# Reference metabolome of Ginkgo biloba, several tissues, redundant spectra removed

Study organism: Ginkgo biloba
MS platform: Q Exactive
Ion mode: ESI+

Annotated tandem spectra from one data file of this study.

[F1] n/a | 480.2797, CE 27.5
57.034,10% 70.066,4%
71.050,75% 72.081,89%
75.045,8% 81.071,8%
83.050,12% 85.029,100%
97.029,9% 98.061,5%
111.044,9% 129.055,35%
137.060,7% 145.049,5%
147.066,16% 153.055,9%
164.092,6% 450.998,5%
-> Ion formula C22H42NO10+; adduct and structure open.
Peak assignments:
- 57.034: C3H5O+
- 71.050: C4H7O+
- 75.045: C3H7O2+
- 81.071: C6H9+
- 83.050: C5H7O+
- 85.029: C4H5O2+
- 97.029: C5H5O2+
- 111.044: C6H7O2+
- 129.055: C6H9O3+
- 137.060: C8H9O2+
- 145.049: C6H9O4+
- 147.066: C6H11O4+
- 153.055: C8H9O3+
- 164.092: C6H14NO4+

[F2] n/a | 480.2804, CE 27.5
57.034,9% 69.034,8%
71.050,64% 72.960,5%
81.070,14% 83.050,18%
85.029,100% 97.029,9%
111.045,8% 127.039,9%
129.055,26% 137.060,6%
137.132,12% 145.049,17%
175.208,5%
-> C22H42NO10+; most likely C22H38O10 as [M+NH4]+. No structure assigned.
Peak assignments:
- 57.034: C3H5O+
- 69.034: C4H5O+
- 71.050: C4H7O+
- 81.070: C6H9+
- 83.050: C5H7O+
- 85.029: C4H5O2+
- 97.029: C5H5O2+
- 111.045: C6H7O2+
- 127.039: C6H7O3+
- 129.055: C6H9O3+
- 137.060: C8H9O2+
- 137.132: C10H17+
- 145.049: C6H9O4+

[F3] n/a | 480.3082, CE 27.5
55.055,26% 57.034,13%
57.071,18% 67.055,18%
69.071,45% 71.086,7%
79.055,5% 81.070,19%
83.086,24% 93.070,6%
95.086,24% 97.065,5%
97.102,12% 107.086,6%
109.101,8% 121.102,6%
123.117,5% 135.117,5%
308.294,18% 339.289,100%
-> LPE 18:1, C23H46NO7P, [M+H]+; lysophosphatidylethanolamine by its class-specific fragments.
Peak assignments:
- 55.055: C4H7+
- 57.034: C3H5O+
- 57.071: C4H9+
- 67.055: C5H7+
- 69.071: C5H9+
- 71.086: C5H11+
- 79.055: C6H7+
- 81.070: C6H9+
- 83.086: C6H11+
- 93.070: C7H9+
- 95.086: C7H11+
- 97.065: C6H9O+
- 97.102: C7H13+
- 107.086: C8H11+
- 109.101: C8H13+
- 121.102: C9H13+
- 123.117: C9H15+
- 135.117: C10H15+
- 308.294: C20H38NO+
- 339.289: C21H39O3+

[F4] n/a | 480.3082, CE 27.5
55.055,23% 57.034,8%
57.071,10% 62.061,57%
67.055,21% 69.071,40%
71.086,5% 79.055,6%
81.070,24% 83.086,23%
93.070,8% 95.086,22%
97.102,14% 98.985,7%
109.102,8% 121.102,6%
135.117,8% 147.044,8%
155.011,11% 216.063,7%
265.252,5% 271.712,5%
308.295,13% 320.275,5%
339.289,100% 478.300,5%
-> Level 3: LPE 18:1 | C23H46NO7P | [M+H]+. Double-bond position and branching are not determined.
Peak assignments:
- 55.055: C4H7+
- 57.034: C3H5O+
- 57.071: C4H9+
- 62.061: C2H8NO+
- 67.055: C5H7+
- 69.071: C5H9+
- 71.086: C5H11+
- 79.055: C6H7+
- 81.070: C6H9+
- 83.086: C6H11+
- 93.070: C7H9+
- 95.086: C7H11+
- 97.102: C7H13+
- 98.985: H4O4P+
- 109.102: C8H13+
- 121.102: C9H13+
- 135.117: C10H15+
- 147.044: C9H7O2+
- 155.011: C3H8O5P+
- 216.063: C5H15NO6P+
- 265.252: C18H33O+
- 308.295: C20H38NO+
- 339.289: C21H39O3+

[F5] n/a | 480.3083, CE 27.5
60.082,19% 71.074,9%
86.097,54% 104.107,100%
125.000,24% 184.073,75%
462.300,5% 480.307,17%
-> LPC 15:1, C23H46NO7P, [M+H]+; lysophosphatidylcholine by its class-specific fragments.
Peak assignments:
- 60.082: C3H10N+
- 86.097: C5H12N+
- 104.107: C5H14NO+
- 125.000: C2H6O4P+
- 184.073: C5H15NO4P+
- 462.300: C23H45NO6P+ (loss of H2O)
- 480.307: C23H47NO7P+ (precursor)

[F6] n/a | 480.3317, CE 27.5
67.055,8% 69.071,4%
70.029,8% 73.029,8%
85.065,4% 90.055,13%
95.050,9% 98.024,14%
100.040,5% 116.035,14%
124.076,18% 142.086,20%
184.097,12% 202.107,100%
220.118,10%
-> Ion formula C27H46NO6+; adduct and structure open.
Peak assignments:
- 67.055: C5H7+
- 69.071: C5H9+
- 70.029: C3H4NO+
- 73.029: C3H5O2+
- 85.065: C5H9O+
- 90.055: C3H8NO2+
- 95.050: C6H7O+
- 98.024: C4H4NO2+
- 100.040: C4H6NO2+
- 116.035: C4H6NO3+
- 124.076: C7H10NO+
- 142.086: C7H12NO2+
- 184.097: C9H14NO3+
- 202.107: C9H16NO4+
- 220.118: C9H18NO5+

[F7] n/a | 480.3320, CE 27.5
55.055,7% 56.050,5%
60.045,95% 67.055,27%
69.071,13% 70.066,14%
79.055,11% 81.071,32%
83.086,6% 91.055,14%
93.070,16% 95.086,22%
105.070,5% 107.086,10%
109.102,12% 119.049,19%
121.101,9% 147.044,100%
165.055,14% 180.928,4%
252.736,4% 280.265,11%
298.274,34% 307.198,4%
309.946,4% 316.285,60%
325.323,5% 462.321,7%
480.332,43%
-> C27H46NO6+; most likely C27H45NO6 as [M+H]+. No structure assigned.
Peak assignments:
- 55.055: C4H7+
- 56.050: C3H6N+
- 60.045: C2H6NO+
- 67.055: C5H7+
- 69.071: C5H9+
- 70.066: C4H8N+
- 79.055: C6H7+
- 81.071: C6H9+
- 83.086: C6H11+
- 91.055: C7H7+
- 93.070: C7H9+
- 95.086: C7H11+
- 105.070: C8H9+
- 107.086: C8H11+
- 109.102: C8H13+
- 119.049: C8H7O+
- 121.101: C9H13+
- 147.044: C9H7O2+
- 165.055: C9H9O3+
- 298.274: C18H36NO2+
- 316.285: C18H38NO3+
- 462.321: C27H44NO5+ (loss of H2O)
- 480.332: C27H46NO6+ (precursor)

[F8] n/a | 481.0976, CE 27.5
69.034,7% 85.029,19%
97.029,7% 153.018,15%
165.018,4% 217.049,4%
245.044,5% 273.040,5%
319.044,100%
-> [M+H]+, C21H20O13, O=c1c(OC2OC(CO)C(O)C(O)C2O)c(-c2cc(O)c(O)c(O)c2)oc2cc(O)cc(O)c12, Myricetin-3-O-galactoside [level 2] A positional isomer or stereoisomer could give the same spectrum.
Peak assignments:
- 69.034: C4H5O+
- 85.029: C4H5O2+
- 97.029: C5H5O2+
- 153.018: C7H5O4+
- 165.018: C8H5O4+
- 217.049: C12H9O4+
- 245.044: C13H9O5+
- 273.040: C14H9O6+
- 319.044: C15H11O8+

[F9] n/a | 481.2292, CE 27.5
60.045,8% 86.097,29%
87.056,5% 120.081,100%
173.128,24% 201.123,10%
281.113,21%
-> C22H33N4O8+; most likely C22H32N4O8 as [M+H]+. No structure assigned.
Ranked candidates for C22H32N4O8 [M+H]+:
- CC(C)CC(NC(=O)C(N)CO)C(=O)NC(Cc1ccccc1)C(=O)NC(CC(=O)O)C(=O)O (in silico): 0.15
- CCC(C)C(NC(=O)C(N)CO)C(=O)NC(Cc1ccccc1)C(=O)NC(CC(=O)O)C(=O)O (in silico): 0.06
- none of these: 0.79
Peak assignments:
- 60.045: C2H6NO+
- 86.097: C5H12N+
- 87.056: C3H7N2O+
- 120.081: C8H10N+
- 173.128: C8H17N2O2+
- 201.123: C9H17N2O3+
- 281.113: C13H17N2O5+

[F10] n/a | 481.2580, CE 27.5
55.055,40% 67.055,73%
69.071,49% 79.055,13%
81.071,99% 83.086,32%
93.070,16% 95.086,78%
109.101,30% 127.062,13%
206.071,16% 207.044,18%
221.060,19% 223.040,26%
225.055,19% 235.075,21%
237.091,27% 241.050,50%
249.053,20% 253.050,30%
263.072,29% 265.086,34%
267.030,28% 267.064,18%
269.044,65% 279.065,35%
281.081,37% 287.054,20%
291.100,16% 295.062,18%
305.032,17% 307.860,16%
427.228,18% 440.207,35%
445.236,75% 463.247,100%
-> Ion formula C29H37O6+; adduct and structure open.
Peak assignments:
- 55.055: C4H7+
- 67.055: C5H7+
- 69.071: C5H9+
- 79.055: C6H7+
- 81.071: C6H9+
- 83.086: C6H11+
- 93.070: C7H9+
- 95.086: C7H11+
- 109.101: C8H13+
- 221.060: C15H9O2+
- 225.055: C14H9O3+
- 235.075: C16H11O2+
- 237.091: C16H13O2+
- 241.050: C14H9O4+
- 253.050: C15H9O4+
- 263.072: C17H11O3+
- 265.086: C17H13O3+
- 279.065: C17H11O4+
- 281.081: C17H13O4+
- 427.228: C29H31O3+ (loss of 3 H2O)
- 463.247: C29H35O5+ (loss of H2O)

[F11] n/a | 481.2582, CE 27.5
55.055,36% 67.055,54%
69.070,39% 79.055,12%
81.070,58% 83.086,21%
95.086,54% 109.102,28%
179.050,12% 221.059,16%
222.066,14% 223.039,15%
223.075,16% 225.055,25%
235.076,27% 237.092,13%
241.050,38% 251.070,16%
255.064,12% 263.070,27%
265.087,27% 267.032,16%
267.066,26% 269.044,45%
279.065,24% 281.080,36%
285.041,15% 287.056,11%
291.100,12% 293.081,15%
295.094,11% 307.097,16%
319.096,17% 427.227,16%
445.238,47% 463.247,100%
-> Ion formula C29H37O6+; adduct and structure open.
Peak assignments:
- 55.055: C4H7+
- 67.055: C5H7+
- 69.070: C5H9+
- 79.055: C6H7+
- 81.070: C6H9+
- 83.086: C6H11+
- 95.086: C7H11+
- 109.102: C8H13+
- 179.050: C13H7O+
- 221.059: C15H9O2+
- 223.075: C15H11O2+
- 225.055: C14H9O3+
- 235.076: C16H11O2+
- 237.092: C16H13O2+
- 241.050: C14H9O4+
- 251.070: C16H11O3+
- 263.070: C17H11O3+
- 265.087: C17H13O3+
- 267.066: C16H11O4+
- 269.044: C15H9O5+
- 279.065: C17H11O4+
- 285.041: C15H9O6+
- 287.056: C15H11O6+
- 293.081: C18H13O4+
- 307.097: C19H15O4+
- 427.227: C29H31O3+ (loss of 3 H2O)
- 445.238: C29H33O4+ (loss of 2 H2O)
- 463.247: C29H35O5+ (loss of H2O)

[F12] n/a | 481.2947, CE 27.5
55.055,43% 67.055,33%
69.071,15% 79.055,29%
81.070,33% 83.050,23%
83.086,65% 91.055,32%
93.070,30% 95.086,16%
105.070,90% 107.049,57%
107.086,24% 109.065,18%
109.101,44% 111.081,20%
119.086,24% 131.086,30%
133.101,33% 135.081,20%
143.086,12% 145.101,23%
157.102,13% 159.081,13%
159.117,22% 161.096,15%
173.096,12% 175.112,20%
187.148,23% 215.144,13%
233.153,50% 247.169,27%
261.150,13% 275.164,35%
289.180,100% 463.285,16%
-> The ion is best explained as C30H41O5+.
Peak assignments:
- 55.055: C4H7+
- 67.055: C5H7+
- 69.071: C5H9+
- 79.055: C6H7+
- 81.070: C6H9+
- 83.050: C5H7O+
- 83.086: C6H11+
- 91.055: C7H7+
- 93.070: C7H9+
- 95.086: C7H11+
- 105.070: C8H9+
- 107.049: C7H7O+
- 107.086: C8H11+
- 109.065: C7H9O+
- 109.101: C8H13+
- 111.081: C7H11O+
- 119.086: C9H11+
- 131.086: C10H11+
- 133.101: C10H13+
- 135.081: C9H11O+
- 143.086: C11H11+
- 145.101: C11H13+
- 157.102: C12H13+
- 159.081: C11H11O+
- 159.117: C12H15+
- 161.096: C11H13O+
- 173.096: C12H13O+
- 175.112: C12H15O+
- 187.148: C14H19+
- 215.144: C15H19O+
- 233.153: C15H21O2+
- 247.169: C16H23O2+
- 275.164: C17H23O3+
- 289.180: C18H25O3+
- 463.285: C30H39O4+ (loss of H2O)

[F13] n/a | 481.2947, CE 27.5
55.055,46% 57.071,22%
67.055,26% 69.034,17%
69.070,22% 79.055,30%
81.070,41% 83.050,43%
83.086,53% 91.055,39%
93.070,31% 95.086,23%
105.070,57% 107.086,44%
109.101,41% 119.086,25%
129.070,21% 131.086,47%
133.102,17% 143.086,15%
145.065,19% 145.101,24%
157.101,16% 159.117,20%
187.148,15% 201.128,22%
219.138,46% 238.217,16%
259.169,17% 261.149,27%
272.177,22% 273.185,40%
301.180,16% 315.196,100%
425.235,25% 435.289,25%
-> The ion is best explained as C30H41O5+.
Peak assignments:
- 55.055: C4H7+
- 57.071: C4H9+
- 67.055: C5H7+
- 69.034: C4H5O+
- 69.070: C5H9+
- 79.055: C6H7+
- 81.070: C6H9+
- 83.050: C5H7O+
- 83.086: C6H11+
- 91.055: C7H7+
- 93.070: C7H9+
- 95.086: C7H11+
- 105.070: C8H9+
- 107.086: C8H11+
- 109.101: C8H13+
- 119.086: C9H11+
- 129.070: C10H9+
- 131.086: C10H11+
- 133.102: C10H13+
- 143.086: C11H11+
- 145.065: C10H9O+
- 145.101: C11H13+
- 157.101: C12H13+
- 159.117: C12H15+
- 187.148: C14H19+
- 201.128: C14H17O+
- 219.138: C14H19O2+
- 259.169: C17H23O2+
- 261.149: C16H21O3+
- 272.177: C18H24O2+•
- 273.185: C18H25O2+
- 301.180: C19H25O3+
- 315.196: C20H27O3+
- 435.289: C29H39O3+ (loss of CH2O2)

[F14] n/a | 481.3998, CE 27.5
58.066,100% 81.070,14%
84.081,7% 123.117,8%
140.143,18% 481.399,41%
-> Putatively Bis(2,2,6,6-tetramethyl-4-piperidyl)sebacate (C28H52N2O4, [M+H]+): CC1(C)CC(OC(=O)CCCCCCCCC(=O)OC2CC(C)(C)NC(C)(C)C2)CC(C)(C)N1.
Peak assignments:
- 58.066: C3H8N+
- 81.070: C6H9+
- 84.081: C5H10N+ tetrahydropyridinium (piperidine type)
- 123.117: C9H15+
- 140.143: C9H18N+ (*C1CC(C)(C)NC(C)(C)C1)
- 481.399: C28H53N2O4+ (precursor)

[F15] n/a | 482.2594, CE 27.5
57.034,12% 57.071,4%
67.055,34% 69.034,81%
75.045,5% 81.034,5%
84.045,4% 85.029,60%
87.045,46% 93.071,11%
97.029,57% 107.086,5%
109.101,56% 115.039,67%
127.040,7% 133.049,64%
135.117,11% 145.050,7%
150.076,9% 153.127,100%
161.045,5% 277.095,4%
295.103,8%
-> C21H40NO11+; most likely C21H36O11 as [M+NH4]+. No structure assigned.
Peak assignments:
- 57.034: C3H5O+
- 57.071: C4H9+
- 67.055: C5H7+
- 69.034: C4H5O+
- 75.045: C3H7O2+
- 81.034: C5H5O+
- 85.029: C4H5O2+
- 87.045: C4H7O2+
- 93.071: C7H9+
- 97.029: C5H5O2+
- 107.086: C8H11+
- 109.101: C8H13+
- 115.039: C5H7O3+
- 127.040: C6H7O3+
- 133.049: C5H9O4+
- 135.117: C10H15+
- 145.050: C6H9O4+
- 150.076: C5H12NO4+
- 153.127: C10H17O+
- 161.045: C6H9O5+
- 295.103: C11H19O9+

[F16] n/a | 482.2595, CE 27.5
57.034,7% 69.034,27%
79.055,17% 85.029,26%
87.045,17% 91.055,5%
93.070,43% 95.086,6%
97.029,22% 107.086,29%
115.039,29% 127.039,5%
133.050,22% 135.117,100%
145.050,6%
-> C21H40NO11+; most likely C21H36O11 as [M+NH4]+. No structure assigned.
Peak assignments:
- 57.034: C3H5O+
- 69.034: C4H5O+
- 79.055: C6H7+
- 85.029: C4H5O2+
- 87.045: C4H7O2+
- 91.055: C7H7+
- 93.070: C7H9+
- 95.086: C7H11+
- 97.029: C5H5O2+
- 107.086: C8H11+
- 115.039: C5H7O3+
- 127.039: C6H7O3+
- 133.050: C5H9O4+
- 135.117: C10H15+
- 145.050: C6H9O4+

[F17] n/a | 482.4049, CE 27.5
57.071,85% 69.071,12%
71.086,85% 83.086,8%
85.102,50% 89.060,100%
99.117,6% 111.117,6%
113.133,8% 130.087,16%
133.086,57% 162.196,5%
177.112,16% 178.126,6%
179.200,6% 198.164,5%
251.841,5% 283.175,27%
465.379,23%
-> C25H56NO7+; most likely C25H52O7 as [M+NH4]+. No structure assigned.
Ranked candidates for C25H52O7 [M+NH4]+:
- CCCCCCCCCCCCCOCCOCCOCCOCCOCCOCCO: 0.30
- CC(C)CCCCCCCCCCOCCOCCOCCOCCOCCOCCO: 0.11
- none of these: 0.59
Peak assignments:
- 57.071: C4H9+
- 69.071: C5H9+
- 71.086: C5H11+
- 83.086: C6H11+
- 85.102: C6H13+
- 99.117: C7H15+
- 111.117: C8H15+
- 113.133: C8H17+
- 283.175: C12H27O7+
- 465.379: C25H53O7+ (loss of NH3)

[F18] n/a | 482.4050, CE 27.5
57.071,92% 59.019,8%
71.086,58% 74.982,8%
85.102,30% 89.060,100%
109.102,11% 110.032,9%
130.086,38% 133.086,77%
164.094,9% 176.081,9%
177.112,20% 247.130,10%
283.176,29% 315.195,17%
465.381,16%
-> Ion formula C25H56NO7+; adduct and structure open.
Peak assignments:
- 57.071: C4H9+
- 71.086: C5H11+
- 85.102: C6H13+
- 109.102: C8H13+
- 283.176: C12H27O7+
